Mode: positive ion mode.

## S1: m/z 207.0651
strong (>30%): 91.054 [C7H7+] 119.049 [C8H7O+ (loss of C3H4O3)] 147.044 [C9H7O2+ (loss of C2H4O2)] 175.039 [C10H7O3+ (loss of CH4O)] 207.066 [C11H11O4+ precursor]
medium (5-30%): 179.071 [C10H11O3+ (loss of CO)]
weak (<5%): 105.033 149.024 157.040 164.047 192.042
Result: The ion is C11H11O4+. Class: Cinnamic acids and derivatives. Possibly formed in the source. (p = 1.00). Elutes at 173 s.

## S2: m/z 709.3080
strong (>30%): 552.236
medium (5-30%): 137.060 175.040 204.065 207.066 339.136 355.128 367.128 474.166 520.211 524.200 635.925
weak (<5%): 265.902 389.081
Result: Unknown. Elutes at 174 s.

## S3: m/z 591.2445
strong (>30%): 175.039 [C10H7O3+] 207.065 [C11H11O4+]
medium (5-30%): 119.049 [C8H7O+] 147.044 [C9H7O2+] 351.108 [C17H19O8+]
weak (<5%): 91.054 223.133 [C13H19O3+] 369.118
Result: The ion is C30H39O12+. (p = 1.00). Elutes at 174 s.

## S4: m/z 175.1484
strong (>30%): 119.086 [C9H11+ (loss of C4H8)] 133.101 [C10H13+ (loss of C3H6)] 175.148 [C13H19+ precursor]
medium (5-30%): 105.070 [C8H9+ (loss of C5H10)] 147.117 [C11H15+ (loss of C2H4)]
weak (<5%): 81.070 [C6H9+ (loss of C7H10)] 83.086 [C6H11+ (loss of C7H8)] 91.054 [C7H7+ (loss of C6H12)] 93.070 95.086 [C7H11+ (loss of C6H8)] 107.086 [C8H11+ (loss of C5H8)] 111.044 115.076 118.065 121.101 129.055 131.085 145.101 160.125 173.133
Result: The ion is C13H19+. (p = 1.00). Elutes at 175 s.
Structure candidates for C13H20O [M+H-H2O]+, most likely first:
- 2,5,5-trimethyl-1,3,6,7-tetrahydronaphthalen-2-ol, CC1(O)CC=C2C(=CCCC2(C)C)C1 (0.12)
- CC1=CC2=CC(O)CC(C)(C)C2CC1 (in silico) (0.03)
- not listed (0.85)

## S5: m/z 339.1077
strong (>30%): 145.029 [C9H5O2+] 177.055 [C10H9O3+]
medium (5-30%): 81.034 [C5H5O+] 321.097 [C16H17O7+ (loss of H2O)]
weak (<5%): 85.029 109.029 [C6H5O2+] 117.033 [C8H5O+]
Result: The ion is C16H19O8+. Class: Cinnamic acids and derivatives. (p = 1.00). Elutes at 175 s.

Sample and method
Organism: Cucumis melo
Instrument: Q Exactive
Study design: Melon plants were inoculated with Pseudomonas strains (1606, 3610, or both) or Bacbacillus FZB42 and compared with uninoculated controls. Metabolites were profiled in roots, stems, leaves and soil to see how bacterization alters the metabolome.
Treatment: Pseudomonas 1606 and 3610 together
Material: leaf 3
Project: bacterized plants
Repository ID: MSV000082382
